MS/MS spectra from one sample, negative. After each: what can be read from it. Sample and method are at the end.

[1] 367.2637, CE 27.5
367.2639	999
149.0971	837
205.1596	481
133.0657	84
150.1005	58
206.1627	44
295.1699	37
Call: Likely formula C25H36O2 ([M-H]-, ion C25H35O2-). Class: Benzene and substituted derivatives. Estimated probability 1.00.
Fragment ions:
133.0657 = C9H9O-
149.0971 = C10H13O-
205.1596 = C14H21O-
295.1699 = C20H23O2- (C5H12 lost)
367.2639 = C25H35O2- (precursor)
Ranked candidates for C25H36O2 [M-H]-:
CC(C)(C)CC(C)(C)c1ccc(O)c(Cc2cc(C(C)(C)C)ccc2O)c1 (in silico), p=0.18
CC(C)(C)c1cc(Cc2cccc(C(C)(C)C)c2O)c(O)c(C(C)(C)C)c1, p=0.04
CC(C)(C)c1ccc(O)c(Cc2cc(C(C)(C)C)cc(C(C)(C)C)c2O)c1 (in silico), p=0.03
other, p=0.75

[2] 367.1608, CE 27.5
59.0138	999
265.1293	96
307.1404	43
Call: Composition C15H27O10-; not identified further. Estimated probability 1.00.
Fragment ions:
59.0138 = C2H3O2-
265.1293 = C11H21O7-
307.1404 = C13H23O8- (C2H4O2 lost)

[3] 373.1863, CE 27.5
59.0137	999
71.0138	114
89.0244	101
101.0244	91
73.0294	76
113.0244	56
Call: Likely formula C18H30O8 ([M-H]-, ion C18H29O8-). Estimated probability 0.96.
Fragment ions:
59.0137 = C2H3O2-
71.0138 = C3H3O2-
73.0294 = C3H5O2-
89.0244 = C3H5O3-
101.0244 = C4H5O3-
113.0244 = C5H5O3-

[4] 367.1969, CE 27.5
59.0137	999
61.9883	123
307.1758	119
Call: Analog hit: 2-(hydroxymethyl)-6-(3-hydroxy-6-methylheptoxy)oxane-3,4,5-triol | CC(C)CCC(O)CCOC1OC(CO)C(O)C(O)C1O | [M+HCOO]- | delta +14.0157 | +CH2. 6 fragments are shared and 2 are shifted. That gives C15H30O7 ([M+HCOO]-). Likely change: one more CH2 (methylated form or homolog). Treat the relationship as a lead only.
Fragment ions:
59.0137 = C2H3O2-
307.1758 = C14H27O7- (C2H4O2 lost)

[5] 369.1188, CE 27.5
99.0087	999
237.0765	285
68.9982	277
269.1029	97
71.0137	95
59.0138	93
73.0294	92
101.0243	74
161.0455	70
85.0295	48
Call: Likely formula C17H22O9 ([M-H]-, ion C17H21O9-). Estimated probability 0.95.
Fragment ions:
59.0138 = C2H3O2-
68.9982 = C3HO2-
71.0137 = C3H3O2-
73.0294 = C3H5O2-
85.0295 = C4H5O2-
99.0087 = C4H3O3-
101.0243 = C4H5O3-
161.0455 = C6H9O5-
237.0765 = C12H13O5-
269.1029 = C13H17O6-

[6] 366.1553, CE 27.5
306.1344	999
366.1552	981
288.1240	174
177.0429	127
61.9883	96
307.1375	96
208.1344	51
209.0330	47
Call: Tentative composition C18H24NO7-. Estimated probability 0.51.
Fragment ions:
177.0429 = C9H7NO3-•
208.1344 = C12H18NO2-
288.1240 = C16H18NO4- (C2H6O3 lost)
306.1344 = C16H20NO5- (C2H4O2 lost)
366.1552 = C18H24NO7- (precursor)

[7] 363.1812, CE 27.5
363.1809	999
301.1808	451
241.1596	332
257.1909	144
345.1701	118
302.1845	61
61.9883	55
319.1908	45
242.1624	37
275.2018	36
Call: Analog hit: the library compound | C=C1CC2(C(=O)O)CC1CCC2C1(C)CCCC2(C)C(=O)OC(O)C21 | [M-H]- | delta +15.9949 | +O. (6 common, 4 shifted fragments) Likely C20H28O6, observed as [M-H]-. Most simply an extra oxygen (hydroxylated or oxidized form), position undetermined. The scaffold is a hypothesis. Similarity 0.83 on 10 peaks.
Fragment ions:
241.1596 = C17H21O-
257.1909 = C18H25O-
275.2018 = C18H27O2- (C2O4 lost)
301.1808 = C19H25O3- (CH2O3 lost)
319.1908 = C19H27O4- (CO2 lost)
345.1701 = C20H25O5- (H2O lost)
363.1809 = C20H27O6- (precursor)

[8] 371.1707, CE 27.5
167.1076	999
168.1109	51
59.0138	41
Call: Composition C18H27O8-; not identified further. Estimated probability 1.00.
Fragment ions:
59.0138 = C2H3O2-
167.1076 = C10H15O2-

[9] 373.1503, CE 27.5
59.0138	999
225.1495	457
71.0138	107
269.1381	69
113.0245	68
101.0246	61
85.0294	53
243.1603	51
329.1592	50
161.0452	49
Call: Composition C17H25O9-; not identified further. Estimated probability 0.95.
Fragment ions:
59.0138 = C2H3O2-
71.0138 = C3H3O2-
85.0294 = C4H5O2-
101.0246 = C4H5O3-
113.0245 = C5H5O3-
161.0452 = C6H9O5-
225.1495 = C13H21O3-
243.1603 = C13H23O4-

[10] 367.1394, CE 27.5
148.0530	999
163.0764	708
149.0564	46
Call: Likely formula C18H24O8 ([M-H]-, ion C18H23O8-). Estimated probability 0.97.
Fragment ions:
148.0530 = C9H8O2-•
163.0764 = C10H11O2-

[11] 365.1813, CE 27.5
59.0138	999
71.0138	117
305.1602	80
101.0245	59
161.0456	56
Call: Composition C16H29O9-; not identified further. Class: Fatty Acyls. Estimated probability 1.00.
Fragment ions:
59.0138 = C2H3O2-
71.0138 = C3H3O2-
101.0245 = C4H5O3-
161.0456 = C6H9O5-
305.1602 = C14H25O7- (C2H4O2 lost)

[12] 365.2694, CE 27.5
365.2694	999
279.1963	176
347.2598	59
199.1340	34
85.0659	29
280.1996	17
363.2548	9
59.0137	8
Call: Likely formula C22H38O4 ([M-H]-, ion C22H37O4-). Estimated probability 1.00.
Fragment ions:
59.0137 = C2H3O2-
85.0659 = C5H9O-
199.1340 = C11H19O3-
279.1963 = C17H27O3- (C5H10O lost)
347.2598 = C22H35O3- (H2O lost)
365.2694 = C22H37O4- (precursor)
Ranked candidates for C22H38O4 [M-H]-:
CCCCC(O)c1oc(CCCCCCCCCCC(=O)O)c(C)c1C (in silico), p=0.09
CC(C)=CCCC(C)(O)CCC1CCC(=O)C1CCCCCCC(=O)O, p=0.06
other, p=0.85

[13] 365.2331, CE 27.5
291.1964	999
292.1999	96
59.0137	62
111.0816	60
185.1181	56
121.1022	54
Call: Composition C21H33O5-; not identified further. Class: Fatty Acyls. Estimated probability 1.00.
Fragment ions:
59.0137 = C2H3O2-
111.0816 = C7H11O-
121.1022 = C9H13-
185.1181 = C10H17O3-
291.1964 = C18H27O3- (C3H6O2 lost)

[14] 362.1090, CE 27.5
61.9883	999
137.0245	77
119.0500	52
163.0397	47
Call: Level 4: C14H20NO10-.
Fragment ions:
119.0500 = C8H7O-
137.0245 = C7H5O3-
163.0397 = C9H7O3-

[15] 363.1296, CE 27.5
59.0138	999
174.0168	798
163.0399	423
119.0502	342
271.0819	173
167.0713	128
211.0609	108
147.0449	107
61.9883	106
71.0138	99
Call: Composition C15H23O10-; not identified further. Estimated probability 0.99.
Fragment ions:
59.0138 = C2H3O2-
71.0138 = C3H3O2-
119.0502 = C8H7O-
147.0449 = C9H7O2-
163.0399 = C9H7O3-
167.0713 = C9H11O3-
174.0168 = C6H6O6-•
211.0609 = C10H11O5-
271.0819 = C12H15O7- (C3H8O3 lost)

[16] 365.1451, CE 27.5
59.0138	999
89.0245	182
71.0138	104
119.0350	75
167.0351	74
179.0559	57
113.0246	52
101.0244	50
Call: Composition C15H25O10-; not identified further. Estimated probability 0.99.
Fragment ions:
59.0138 = C2H3O2-
71.0138 = C3H3O2-
89.0245 = C3H5O3-
101.0244 = C4H5O3-
113.0246 = C5H5O3-
119.0350 = C4H7O4-
167.0351 = C8H7O4-
179.0559 = C6H11O6-

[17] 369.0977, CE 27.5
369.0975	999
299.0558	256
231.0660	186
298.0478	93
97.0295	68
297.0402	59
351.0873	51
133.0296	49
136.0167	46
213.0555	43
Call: Likely formula C20H18O7 ([M-H]-, ion C20H17O7-). Estimated probability 1.00.
Fragment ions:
97.0295 = C5H5O2-
133.0296 = C8H5O2-
136.0167 = C7H4O3-•
213.0555 = C13H9O3-
231.0660 = C13H11O4-
297.0402 = C16H9O6- (C4H8O lost)
298.0478 = C16H10O6-•
299.0558 = C16H11O6- (C4H6O lost)
351.0873 = C20H15O6- (H2O lost)
369.0975 = C20H17O7- (precursor)

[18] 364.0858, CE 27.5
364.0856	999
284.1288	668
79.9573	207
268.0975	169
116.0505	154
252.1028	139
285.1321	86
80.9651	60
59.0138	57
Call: Likely formula C17H19NO6S ([M-H]-, ion C17H18NO6S-). Estimated probability 0.98.
Fragment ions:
59.0138 = C2H3O2-
80.9651 = HO3S-
116.0505 = C8H6N-
252.1028 = C16H14NO2-
268.0975 = C16H14NO3- (CH4O3S lost)
284.1288 = C17H18NO3- (SO3 lost)
364.0856 = C17H18NO6S- (precursor)
Ranked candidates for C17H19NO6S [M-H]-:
COC1C=CC2=CCN3CCc4cc(O)c(OS(=O)(=O)O)cc4C23C1, p=0.21
COC1C=CC2=CCN3CCc4cc(OS(=O)(=O)O)c(O)cc4C23C1 (in silico), p=0.03
other, p=0.76

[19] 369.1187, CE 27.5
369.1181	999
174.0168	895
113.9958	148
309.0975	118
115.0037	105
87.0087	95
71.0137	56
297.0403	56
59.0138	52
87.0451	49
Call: Composition C17H21O9-; not identified further. Estimated probability 0.98.
Fragment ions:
59.0138 = C2H3O2-
71.0137 = C3H3O2-
87.0087 = C3H3O3-
87.0451 = C4H7O2-
113.9958 = C4H2O4-•
115.0037 = C4H3O4-
174.0168 = C6H6O6-•
309.0975 = C15H17O7- (C2H4O2 lost)
369.1181 = C17H21O9- (precursor)

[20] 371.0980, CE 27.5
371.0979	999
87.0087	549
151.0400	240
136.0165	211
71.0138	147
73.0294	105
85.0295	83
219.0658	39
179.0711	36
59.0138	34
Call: Composition C16H19O10-; not identified further. Estimated probability 1.00.
Fragment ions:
59.0138 = C2H3O2-
71.0138 = C3H3O2-
73.0294 = C3H5O2-
85.0295 = C4H5O2-
87.0087 = C3H3O3-
136.0165 = C7H4O3-•
151.0400 = C8H7O3-
179.0711 = C10H11O3-
219.0658 = C12H11O4-
371.0979 = C16H19O10- (precursor)

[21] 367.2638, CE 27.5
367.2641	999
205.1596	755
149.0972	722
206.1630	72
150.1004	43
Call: Likely formula C25H36O2 ([M-H]-, ion C25H35O2-). Class: Benzene and substituted derivatives. Estimated probability 1.00.
Fragment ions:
149.0972 = C10H13O-
205.1596 = C14H21O-
367.2641 = C25H35O2- (precursor)
Ranked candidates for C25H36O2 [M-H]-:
CC(C)(C)CC(C)(C)c1ccc(O)c(Cc2cc(C(C)(C)C)ccc2O)c1 (in silico), p=0.18
CC(C)(C)c1cc(Cc2cccc(C(C)(C)C)c2O)c(O)c(C(C)(C)C)c1, p=0.04
CC(C)(C)c1ccc(O)c(Cc2cc(C(C)(C)C)cc(C(C)(C)C)c2O)c1 (in silico), p=0.03
other, p=0.75

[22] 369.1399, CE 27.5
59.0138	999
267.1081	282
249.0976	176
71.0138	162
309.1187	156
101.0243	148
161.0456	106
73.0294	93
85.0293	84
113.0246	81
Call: Composition C14H25O11-; not identified further. Estimated probability 0.96.
Fragment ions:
59.0138 = C2H3O2-
71.0138 = C3H3O2-
73.0294 = C3H5O2-
85.0293 = C4H5O2-
101.0243 = C4H5O3-
113.0246 = C5H5O3-
161.0456 = C6H9O5-
249.0976 = C10H17O7-
267.1081 = C10H19O8-
309.1187 = C12H21O9- (C2H4O2 lost)

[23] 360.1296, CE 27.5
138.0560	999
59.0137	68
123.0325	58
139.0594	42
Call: Composition C15H22NO9-; not identified further. Estimated probability 0.99.
Fragment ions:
59.0137 = C2H3O2-
138.0560 = C7H8NO2-

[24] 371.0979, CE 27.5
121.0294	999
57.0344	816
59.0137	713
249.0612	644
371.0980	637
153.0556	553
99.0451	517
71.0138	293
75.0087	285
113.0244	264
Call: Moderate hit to 6-(3-benzoyloxy-2-hydroxypropoxy)-3,4,5-trihydroxyoxane-2-carboxylic acid, C(OC(=O)c1ccccc1)C(O)COC1OC(C(=O)O)C(O)C(O)C1O; C16H20O10 as [M-H]-. The formula is firmer than the structure. Belongs to Organooxygen compounds.
Fragment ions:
57.0344 = C3H5O-
59.0137 = C2H3O2-
71.0138 = C3H3O2-
75.0087 = C2H3O3-
113.0244 = C5H5O3-
121.0294 = C7H5O2-
249.0612 = C9H13O8-
371.0980 = C16H19O10- (precursor)

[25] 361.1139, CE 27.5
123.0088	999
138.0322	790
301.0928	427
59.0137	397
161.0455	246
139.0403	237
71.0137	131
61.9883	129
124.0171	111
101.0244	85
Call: Composition C15H21O10-; not identified further. Class: Organooxygen compounds. Estimated probability 1.00.
Fragment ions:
59.0137 = C2H3O2-
71.0137 = C3H3O2-
101.0244 = C4H5O3-
124.0171 = C6H4O3-•
138.0322 = C7H6O3-•
139.0403 = C7H7O3-
161.0455 = C6H9O5-
301.0928 = C13H17O8- (C2H4O2 lost)

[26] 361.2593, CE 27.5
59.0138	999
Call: Composition C19H37O6-; not identified further. Estimated probability 0.97.
Fragment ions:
59.0138 = C2H3O2-

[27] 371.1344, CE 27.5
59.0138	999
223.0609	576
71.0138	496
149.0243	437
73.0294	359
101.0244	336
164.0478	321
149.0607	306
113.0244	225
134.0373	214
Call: Composition C17H23O9-; not identified further. Estimated probability 1.00.
Fragment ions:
59.0138 = C2H3O2-
71.0138 = C3H3O2-
73.0294 = C3H5O2-
101.0244 = C4H5O3-
113.0244 = C5H5O3-
134.0373 = C8H6O2-•
149.0243 = C8H5O3-
149.0607 = C9H9O2-
164.0478 = C9H8O3-•
223.0609 = C11H11O5-

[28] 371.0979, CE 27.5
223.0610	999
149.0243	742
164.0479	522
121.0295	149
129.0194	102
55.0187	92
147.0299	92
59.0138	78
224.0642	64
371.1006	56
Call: Composition C16H19O10-; not identified further. Estimated probability 1.00.
Fragment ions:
55.0187 = C3H3O-
59.0138 = C2H3O2-
121.0295 = C7H5O2-
129.0194 = C5H5O4-
147.0299 = C5H7O5-
149.0243 = C8H5O3-
164.0479 = C9H8O3-•
223.0610 = C11H11O5-
371.1006 = C16H19O10- (precursor)

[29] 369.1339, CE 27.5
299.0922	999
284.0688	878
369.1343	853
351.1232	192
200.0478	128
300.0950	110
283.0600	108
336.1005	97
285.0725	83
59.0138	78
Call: Likely formula C21H22O6 ([M-H]-, ion C21H21O6-). Estimated probability 0.97.
Fragment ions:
59.0138 = C2H3O2-
200.0478 = C12H8O3-•
284.0688 = C16H12O5-•
299.0922 = C17H15O5- (C4H6O lost)
351.1232 = C21H19O5- (H2O lost)
369.1343 = C21H21O6- (precursor)

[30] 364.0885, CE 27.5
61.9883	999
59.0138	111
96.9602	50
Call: Precursor ion composition C13H18NO11-; no structure assigned.
Fragment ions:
59.0138 = C2H3O2-

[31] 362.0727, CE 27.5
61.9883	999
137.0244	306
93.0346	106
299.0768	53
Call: The ion is best explained as C13H16NO11-.
Fragment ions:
93.0346 = C6H5O-
137.0244 = C7H5O3-

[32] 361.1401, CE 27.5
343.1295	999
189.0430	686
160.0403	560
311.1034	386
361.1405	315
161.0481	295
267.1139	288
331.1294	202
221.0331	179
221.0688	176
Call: Likely formula C18H22N2O6 ([M-H]-, ion C18H21N2O6-). Estimated probability 0.93.
Fragment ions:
160.0403 = C9H6NO2-
161.0481 = C9H7NO2-•
189.0430 = C10H7NO3-•
221.0331 = C10H7NO5-•
221.0688 = C11H11NO4-•
267.1139 = C16H15N2O2- (C2H6O4 lost)
311.1034 = C17H15N2O4- (CH6O2 lost)
331.1294 = C17H19N2O5- (CH2O lost)
343.1295 = C18H19N2O5- (H2O lost)
361.1405 = C18H21N2O6- (precursor)

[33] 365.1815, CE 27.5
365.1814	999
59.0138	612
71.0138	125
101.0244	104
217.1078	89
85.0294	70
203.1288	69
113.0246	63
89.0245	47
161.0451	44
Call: Composition C16H29O9-; not identified further. Class: Fatty Acyls. Estimated probability 1.00.
Fragment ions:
59.0138 = C2H3O2-
71.0138 = C3H3O2-
85.0294 = C4H5O2-
89.0245 = C3H5O3-
101.0244 = C4H5O3-
113.0246 = C5H5O3-
161.0451 = C6H9O5-
203.1288 = C10H19O4-
217.1078 = C10H17O5-
365.1814 = C16H29O9- (precursor)

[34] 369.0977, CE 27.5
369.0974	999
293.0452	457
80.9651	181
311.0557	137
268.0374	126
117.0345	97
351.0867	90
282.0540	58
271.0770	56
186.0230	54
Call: Likely formula C20H18O7 ([M-H]-, ion C20H17O7-). Estimated probability 1.00.
Fragment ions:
117.0345 = C8H5O-
268.0374 = C15H8O5-•
271.0770 = C19H11O2- (CH6O5 lost)
282.0540 = C16H10O5-•
293.0452 = C17H9O5- (C3H8O2 lost)
311.0557 = C17H11O6- (C3H6O lost)
351.0867 = C20H15O6- (H2O lost)
369.0974 = C20H17O7- (precursor)
Ranked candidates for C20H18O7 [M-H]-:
1''-Hydroxyerythrinin C, CC(C)(O)C1Oc2cc3occ(-c4ccc(O)cc4)c(=O)c3c(O)c2C1O, p=0.44
other, p=0.56

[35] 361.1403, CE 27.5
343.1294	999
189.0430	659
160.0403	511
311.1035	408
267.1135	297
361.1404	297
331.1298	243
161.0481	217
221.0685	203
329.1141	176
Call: Likely formula C18H22N2O6 ([M-H]-, ion C18H21N2O6-). Estimated probability 0.93.
Fragment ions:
160.0403 = C9H6NO2-
161.0481 = C9H7NO2-•
189.0430 = C10H7NO3-•
267.1135 = C16H15N2O2- (C2H6O4 lost)
311.1035 = C17H15N2O4- (CH6O2 lost)
329.1141 = C17H17N2O5- (CH4O lost)
331.1298 = C17H19N2O5- (CH2O lost)
343.1294 = C18H19N2O5- (H2O lost)
361.1404 = C18H21N2O6- (precursor)

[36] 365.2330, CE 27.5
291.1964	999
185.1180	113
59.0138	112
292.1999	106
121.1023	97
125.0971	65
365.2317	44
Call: Composition C21H33O5-; not identified further. Estimated probability 1.00.
Fragment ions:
59.0138 = C2H3O2-
121.1023 = C9H13-
125.0971 = C8H13O-
185.1180 = C10H17O3-
291.1964 = C18H27O3- (C3H6O2 lost)
365.2317 = C21H33O5- (precursor)

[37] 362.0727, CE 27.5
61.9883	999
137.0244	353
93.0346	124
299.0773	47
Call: Precursor ion composition C13H16NO11-; no structure assigned.
Fragment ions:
93.0346 = C6H5O-
137.0244 = C7H5O3-

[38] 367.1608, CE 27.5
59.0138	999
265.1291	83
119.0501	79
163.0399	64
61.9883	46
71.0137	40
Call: Composition C15H27O10-; not identified further. Estimated probability 1.00.
Fragment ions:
59.0138 = C2H3O2-
71.0137 = C3H3O2-
119.0501 = C8H7O-
163.0399 = C9H7O3-
265.1291 = C11H21O7-

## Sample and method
Study organism: Erythrina variegata
Instrument: Q Exactive
Dataset: Reference metabolome of Erythrina variegata, several tissues, redundant spectra removed
